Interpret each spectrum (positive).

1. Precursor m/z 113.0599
strong (>30%): 67.0549 [C5H7+ loss of CH2O2] 69.0341 [C4H5O+ loss of C2H4O] 69.0705 [C5H9+ loss of CO2] 71.0498 [C4H7O+ loss of C2H2O] 86.0717 113.0599 [precursor]
medium (5-30%): 55.0550 [C4H7+ loss of C2H2O2] 57.0341 [C3H5O+ loss of C3H4O] 70.0294 72.0451 79.0547 86.0605 95.0495 [C6H7O+ loss of H2O] 95.0859
Annotation: The ion is C6H9O2+. Confidence 1.00. RT 8 s.
Ranked candidates for C6H10O3 [M+H-H2O]+: 14% (Hydroxyethyl)methacrylate, C=C(C)C(=O)OCCO; 86% something else

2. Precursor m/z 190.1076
strong (>30%): 84.0812 [C5H10N+] 130.0863 [C6H12NO2+ loss of C2H4O2] 142.1226
medium (5-30%): 60.0815 [C3H10N+] 70.0657 [C4H8N+] 72.0813 [C4H10N+] 85.0288 [C4H5O2+] 86.0968 [C5H12N+] 126.0912 [C7H12NO+ loss of CH2O2 + H2O] 144.1020 [C7H14NO2+ loss of CH2O2] 146.0601 146.0812 [C6H12NO3+ loss of C2H4O] 166.0015 184.0125
Annotation: The ion is C8H16NO4+. Confidence 0.99. RT 23 s.

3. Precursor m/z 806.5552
strong (>30%): 86.0969 [C5H12N+] 184.0732
medium (5-30%): 60.0814 [C3H10N+] 124.9999 [C2H6O4P+] 185.0768
weak (<5%): 71.0735 98.9845 104.1072
Annotation: The ion is C42H81NO11P+. Confidence 0.96. RT 192 s.

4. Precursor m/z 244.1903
strong (>30%): 55.0549 [C4H7+] 57.0705 [C4H9+] 69.0704 [C5H9+] 81.0703 [C6H9+] 83.0860 [C6H11+] 85.0288 93.0701 [C7H9+] 95.0858 [C7H11+] 97.1015 [C7H13+] 107.0857 [C8H11+] 121.1012 [C9H13+] 163.1478 [C12H19+ loss of CH7NO3] 181.1585 [C12H21O+ loss of CH5NO2] 226.1797 [C13H24NO2+ loss of H2O]
Annotation: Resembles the [M+H]+ spectrum of Brassylic acid (O=C(O)CCCCCCCCCCCC(=O)O, m/z 245.1747); the precursor differs by +HN -O. So [M+H]+ of C13H25NO3. Reads as O replaced by NH (such as acid to amide). Treat the relationship as a lead only. RT 192 s.

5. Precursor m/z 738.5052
strong (>30%): 86.0968 [C5H12N+] 184.0733
medium (5-30%): 60.0815 [C3H10N+] 67.0548 [C5H7+] 69.0705 [C5H9+] 79.0548 [C6H7+] 81.0704 [C6H9+] 91.0546 [C7H7+] 93.0703 [C7H9+] 95.0859 [C7H11+] 124.9999 [C2H6O4P+] 185.0768 186.0778 597.4880
Annotation: The ion is C41H73NO8P+. Confidence 0.98. RT 212 s.

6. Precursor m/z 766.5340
strong (>30%): 184.0732
medium (5-30%): 57.0706 [C4H9+] 60.0814 [C3H10N+] 67.0548 [C5H7+] 79.0547 [C6H7+] 81.0703 [C6H9+] 86.0968 [C5H12N+] 91.0546 [C7H7+] 95.0859 [C7H11+] 124.9999 [C2H6O4P+] 624.5059 625.5173
weak (<5%): 93.0702 [C7H9+] 626.5197
Annotation: The ion is C43H77NO8P+. Confidence 0.98. RT 227 s.

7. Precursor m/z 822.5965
strong (>30%): 86.0969 [C5H12N+] 184.0732
medium (5-30%): 60.0815 [C3H10N+] 124.9999 [C2H6O4P+] 185.0768
weak (<5%): 71.0735 98.9845
Annotation: The ion is C47H85NO8P+. Likely class: Glycerophospholipids. Confidence 0.99. RT 231 s.

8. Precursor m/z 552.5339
strong (>30%): 57.0706 [C4H9+] 82.0656 [C5H8N+] 250.2529 [C17H32N+] 264.2682 [C18H34N+] 550.6282
medium (5-30%): 71.0861 [C5H11+] 81.0704 [C6H9+] 86.0968 [C5H12N+] 95.0860 [C7H11+] 184.0733 265.2712 270.2788 [C17H36NO+] 311.2935 534.5228
Annotation: Ion C35H70NO3+, likely [M+H]+ of C35H69NO3; structure open. Confidence 0.99. RT 239 s.

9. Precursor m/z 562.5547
strong (>30%): 82.0656 [C5H8N+] 250.2525 [C17H32N+] 264.2681 [C18H34N+]
medium (5-30%): 56.0502 [C3H6N+] 67.0549 [C5H7+] 79.0547 [C6H7+] 81.0704 [C6H9+] 95.0860 [C7H11+] 96.0812 [C6H10N+] 251.2561 252.2681 [C17H34N+] 265.2715 282.2786 [C18H36NO+] 562.5562 [precursor]
Annotation: The ion is C37H72NO2+. Confidence 1.00. RT 254 s.

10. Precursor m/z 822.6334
strong (>30%): 86.0969 [C5H12N+] 184.0733
medium (5-30%): 60.0815 [C3H10N+] 124.9999 [C2H6O4P+] 185.0768
weak (<5%): 71.0735 98.9845
Annotation: Level 3: PC O-40:5 | C48H88NO7P | [M+H]+. RT 260 s.

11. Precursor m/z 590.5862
strong (>30%): 250.2525 [C17H32N+] 264.2681 [C18H34N+]
medium (5-30%): 56.0502 [C3H6N+] 67.0548 [C5H7+] 79.0547 [C6H7+] 81.0703 [C6H9+] 82.0656 [C5H8N+] 95.0859 [C7H11+] 96.0812 [C6H10N+] 252.2682 [C17H34N+] 262.2524 [C18H32N+] 265.2717 282.2787 [C18H36NO+] 590.5866 [precursor]
Annotation: ceramide; Cer 39:1;O2; C39H77NO3; [M+H-H2O]+. Sum composition; the individual chains are not resolved. RT 276 s.

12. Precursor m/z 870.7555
strong (>30%): 67.0548 [C5H7+] 69.0705 [C5H9+] 71.0861 [C5H11+] 79.0547 [C6H7+] 81.0704 [C6H9+] 91.0546 [C7H7+] 93.0702 [C7H9+] 95.0859 [C7H11+] 184.0733 573.4873 [C37H65O4+] 575.5024 [C37H67O4+]
medium (5-30%): 83.0860 [C6H11+] 107.0857 [C8H11+] 109.1013 [C8H13+]
Annotation: Formula only (level 4): ion C55H100NO6+; adduct uncertain. RT 323 s.

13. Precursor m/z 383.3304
strong (>30%): 81.0704 [C6H9+] 95.0860 [C7H11+] 383.3299 [precursor]
medium (5-30%): 57.0705 [C4H9+] 67.0548 [C5H7+] 69.0706 [C5H9+] 72.0813 84.9600 93.0700 [C7H9+] 97.0651 [C6H9O+] 105.0700 [C8H9+] 109.0651 [C7H9O+] 112.1122 135.1165 [C10H15+]
Annotation: The ion is C27H43O+. Likely class: Steroids and steroid derivatives. Confidence 0.97. RT 361 s.
Ranked candidates for C27H42O [M+H]+: 9% CC(C)CCCC(C)C1CCC2C3=CCC4CC(=O)C=CC4(C)C3CCC21C (in silico); 4% CC(C=O)CCCC(C)C1CCC2C3C=CC4=CCCCC4(C)C3CCC12C; 87% something else

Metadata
Species: Mus musculus
Instrument: Q Exactive
Study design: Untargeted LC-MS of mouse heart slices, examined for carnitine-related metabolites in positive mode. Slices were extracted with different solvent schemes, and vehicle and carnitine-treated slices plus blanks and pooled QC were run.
Treatment: vehicle
Material: heart slices
Latitude and longitude as deposited: 35.19 N, 97.44 W
Extract: methanol-water (1:1)
Method: C8 column, positive mode, Q Exactive
Dataset: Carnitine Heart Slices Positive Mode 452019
